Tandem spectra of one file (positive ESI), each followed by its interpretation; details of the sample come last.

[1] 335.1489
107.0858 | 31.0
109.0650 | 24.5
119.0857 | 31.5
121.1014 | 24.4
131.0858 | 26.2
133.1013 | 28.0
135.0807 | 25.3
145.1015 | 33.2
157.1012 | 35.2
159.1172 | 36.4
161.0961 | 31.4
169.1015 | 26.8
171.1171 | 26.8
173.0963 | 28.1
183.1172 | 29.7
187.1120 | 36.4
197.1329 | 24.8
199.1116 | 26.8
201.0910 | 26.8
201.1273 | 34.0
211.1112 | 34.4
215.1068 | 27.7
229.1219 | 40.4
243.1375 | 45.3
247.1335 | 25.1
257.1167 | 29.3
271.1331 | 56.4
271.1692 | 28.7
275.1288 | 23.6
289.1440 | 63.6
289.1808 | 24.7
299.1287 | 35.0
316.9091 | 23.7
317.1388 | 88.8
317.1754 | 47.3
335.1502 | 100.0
The ion is C18H23O6+. Estimated probability 0.99. Observed at 0.0 min.
Annotated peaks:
107.0858 = C8H11+
109.0650 = C7H9O+
119.0857 = C9H11+
121.1014 = C9H13+
131.0858 = C10H11+
133.1013 = C10H13+
135.0807 = C9H11O+
145.1015 = C11H13+ (loss of C7H10O6)
157.1012 = C12H13+ (loss of C6H10O6)
159.1172 = C12H15+ (loss of C6H8O6)
161.0961 = C11H13O+ (loss of C7H10O5)
169.1015 = C13H13+ (loss of C5H10O6)
171.1171 = C13H15+ (loss of C5H8O6)
173.0963 = C12H13O+ (loss of C6H10O5)
183.1172 = C14H15+ (loss of C4H8O6)
187.1120 = C13H15O+ (loss of C5H8O5)
197.1329 = C15H17+ (loss of C3H6O6)
199.1116 = C14H15O+ (loss of C4H8O5)
201.0910 = C13H13O2+ (loss of C5H10O4)
201.1273 = C14H17O+ (loss of C4H6O5)
211.1112 = C15H15O+ (loss of C3H8O5)
215.1068 = C14H15O2+ (loss of C4H8O4)
229.1219 = C15H17O2+ (loss of C3H6O4)
243.1375 = C16H19O2+ (loss of C2H4O4)
247.1335 = C15H19O3+ (loss of C3H4O3)
257.1167 = C16H17O3+ (loss of C2H6O3)
271.1331 = C17H19O3+ (loss of CH2O2 + H2O)
275.1288 = C16H19O4+ (loss of C2H4O2)
289.1440 = C17H21O4+ (loss of CH2O2)
299.1287 = C18H19O4+ (loss of 2 H2O)
317.1388 = C18H21O5+ (loss of H2O)
335.1502 = C18H23O6+ precursor

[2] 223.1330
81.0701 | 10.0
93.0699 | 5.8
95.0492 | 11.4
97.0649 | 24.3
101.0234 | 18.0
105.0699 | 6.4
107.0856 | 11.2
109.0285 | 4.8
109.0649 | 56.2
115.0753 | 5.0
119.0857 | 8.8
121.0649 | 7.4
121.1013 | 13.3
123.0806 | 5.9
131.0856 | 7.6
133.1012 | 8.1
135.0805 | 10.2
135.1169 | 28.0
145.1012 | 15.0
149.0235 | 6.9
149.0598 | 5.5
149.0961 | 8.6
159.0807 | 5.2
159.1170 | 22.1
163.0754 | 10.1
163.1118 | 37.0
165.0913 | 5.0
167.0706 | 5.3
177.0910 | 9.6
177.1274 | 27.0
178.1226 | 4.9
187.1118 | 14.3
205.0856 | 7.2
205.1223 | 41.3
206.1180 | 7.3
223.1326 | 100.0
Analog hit: parthenolide | C=C1C(=O)OC2C1CCC(C)=CCCC1(C)OC21 | [M+H]+ | delta -26.0157 | -C2H2. Likely C13H18O3, observed as [M+H]+. The formula is firmer than the structure. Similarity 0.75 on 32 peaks. Observed at 4.4 min.
Annotated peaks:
81.0701 = C6H9+ (loss of C7H10O3)
93.0699 = C7H9+ (loss of C6H10O3)
95.0492 = C6H7O+ (loss of C7H12O2)
97.0649 = C6H9O+ (loss of C7H10O2)
105.0699 = C8H9+ (loss of C5H10O3)
107.0856 = C8H11+ (loss of C5H8O3)
109.0649 = C7H9O+ (loss of C6H10O2)
119.0857 = C9H11+ (loss of C4H8O3)
121.0649 = C8H9O+ (loss of C5H10O2)
121.1013 = C9H13+ (loss of C4H6O3)
123.0806 = C8H11O+ (loss of C5H8O2)
131.0856 = C10H11+ (loss of C3H8O3)
133.1012 = C10H13+ (loss of C3H6O3)
135.0805 = C9H11O+ (loss of C4H8O2)
135.1169 = C10H15+ (loss of C3H4O3)
145.1012 = C11H13+ (loss of C2H6O3)
149.0598 = C9H9O2+ (loss of C4H10O)
149.0961 = C10H13O+ (loss of C3H6O2)
159.1170 = C12H15+ (loss of CH2O2 + H2O)
163.0754 = C10H11O2+ (loss of C3H8O)
163.1118 = C11H15O+ (loss of C2H4O2)
165.0913 = C10H13O2+ (loss of C3H6O)
177.0910 = C11H13O2+ (loss of C2H6O)
177.1274 = C12H17O+ (loss of CH2O2)
187.1118 = C13H15O+ (loss of 2 H2O)
205.1223 = C13H17O2+ (loss of H2O)
223.1326 = C13H19O3+ precursor

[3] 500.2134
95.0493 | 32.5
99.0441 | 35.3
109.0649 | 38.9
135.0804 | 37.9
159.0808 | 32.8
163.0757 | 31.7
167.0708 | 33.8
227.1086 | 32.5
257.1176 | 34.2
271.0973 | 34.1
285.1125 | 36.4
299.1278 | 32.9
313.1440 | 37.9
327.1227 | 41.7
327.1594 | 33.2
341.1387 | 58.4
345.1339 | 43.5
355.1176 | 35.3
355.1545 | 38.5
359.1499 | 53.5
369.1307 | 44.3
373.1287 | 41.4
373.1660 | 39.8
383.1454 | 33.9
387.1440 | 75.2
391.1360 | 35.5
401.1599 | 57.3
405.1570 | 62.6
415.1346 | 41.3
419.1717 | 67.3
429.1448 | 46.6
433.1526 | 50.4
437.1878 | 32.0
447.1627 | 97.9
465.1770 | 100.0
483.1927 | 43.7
C23H34NO11+; most likely C23H30O11 as [M+NH4]+. No structure assigned. Estimated probability 0.96. Observed at 5.6 min.
Annotated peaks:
95.0493 = C6H7O+
99.0441 = C5H7O2+
109.0649 = C7H9O+
135.0804 = C9H11O+
159.0808 = C11H11O+
163.0757 = C10H11O2+
167.0708 = C9H11O3+
257.1176 = C16H17O3+
271.0973 = C16H15O4+
327.1594 = C20H23O4+ (loss of C3H11NO7)
341.1387 = C20H21O5+ (loss of C3H13NO6)
355.1176 = C20H19O6+ (loss of C3H15NO5)
355.1545 = C21H23O5+ (loss of C2H11NO6)
359.1499 = C20H23O6+ (loss of C3H11NO5)
373.1287 = C20H21O7+ (loss of C3H13NO4)
373.1660 = C21H25O6+ (loss of C2H9NO5)
387.1440 = C21H23O7+ (loss of C2H11NO4)
401.1599 = C22H25O7+ (loss of CH9NO4)
419.1717 = C22H27O8+ (loss of CH7NO3)
465.1770 = C23H29O10+ (loss of H2O + NH3)

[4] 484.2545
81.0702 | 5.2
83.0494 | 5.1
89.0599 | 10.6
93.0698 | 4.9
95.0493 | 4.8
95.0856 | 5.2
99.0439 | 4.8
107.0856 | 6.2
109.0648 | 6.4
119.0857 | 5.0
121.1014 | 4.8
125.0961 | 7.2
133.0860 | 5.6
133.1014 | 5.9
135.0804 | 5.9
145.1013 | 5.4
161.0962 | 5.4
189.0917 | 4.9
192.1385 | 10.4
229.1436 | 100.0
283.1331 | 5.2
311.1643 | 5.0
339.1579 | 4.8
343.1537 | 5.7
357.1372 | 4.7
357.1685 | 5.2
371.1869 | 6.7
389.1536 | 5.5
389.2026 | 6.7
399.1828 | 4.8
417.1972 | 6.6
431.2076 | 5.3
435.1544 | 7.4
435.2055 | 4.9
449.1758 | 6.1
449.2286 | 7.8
C24H38NO9+; most likely C24H34O9 as [M+NH4]+. No structure assigned. Estimated probability 0.97. Observed at 8.0 min.
Annotated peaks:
81.0702 = C6H9+
83.0494 = C5H7O+
89.0599 = C4H9O2+
93.0698 = C7H9+
95.0493 = C6H7O+
95.0856 = C7H11+
99.0439 = C5H7O2+
107.0856 = C8H11+
109.0648 = C7H9O+
119.0857 = C9H11+
121.1014 = C9H13+
125.0961 = C8H13O+
133.0860 = C6H13O3+
133.1014 = C10H13+
135.0804 = C9H11O+
145.1013 = C11H13+
161.0962 = C11H13O+
189.0917 = C12H13O2+
192.1385 = C12H18NO+
229.1436 = C12H21O4+
371.1869 = C22H27O5+ (loss of C2H11NO4)
431.2076 = C24H31O7+ (loss of 2 H2O + NH3)

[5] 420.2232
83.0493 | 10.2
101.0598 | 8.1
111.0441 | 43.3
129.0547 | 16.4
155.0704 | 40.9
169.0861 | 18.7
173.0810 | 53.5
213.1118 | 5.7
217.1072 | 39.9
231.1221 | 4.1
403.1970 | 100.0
C19H34NO9+; most likely C19H30O9 as [M+NH4]+. No structure assigned. Estimated probability 0.96. Observed at 8.4 min.
Annotated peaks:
83.0493 = C5H7O+
101.0598 = C5H9O2+
111.0441 = C6H7O2+
129.0547 = C6H9O3+
155.0704 = C8H11O3+
169.0861 = C9H13O3+
173.0810 = C8H13O4+
213.1118 = C11H17O4+
217.1072 = C10H17O5+
231.1221 = C11H19O5+ (loss of C8H15NO4)
403.1970 = C19H31O9+ (loss of NH3)

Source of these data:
Source given for the study: environmental samples
MS platform: Q Exactive
Preparation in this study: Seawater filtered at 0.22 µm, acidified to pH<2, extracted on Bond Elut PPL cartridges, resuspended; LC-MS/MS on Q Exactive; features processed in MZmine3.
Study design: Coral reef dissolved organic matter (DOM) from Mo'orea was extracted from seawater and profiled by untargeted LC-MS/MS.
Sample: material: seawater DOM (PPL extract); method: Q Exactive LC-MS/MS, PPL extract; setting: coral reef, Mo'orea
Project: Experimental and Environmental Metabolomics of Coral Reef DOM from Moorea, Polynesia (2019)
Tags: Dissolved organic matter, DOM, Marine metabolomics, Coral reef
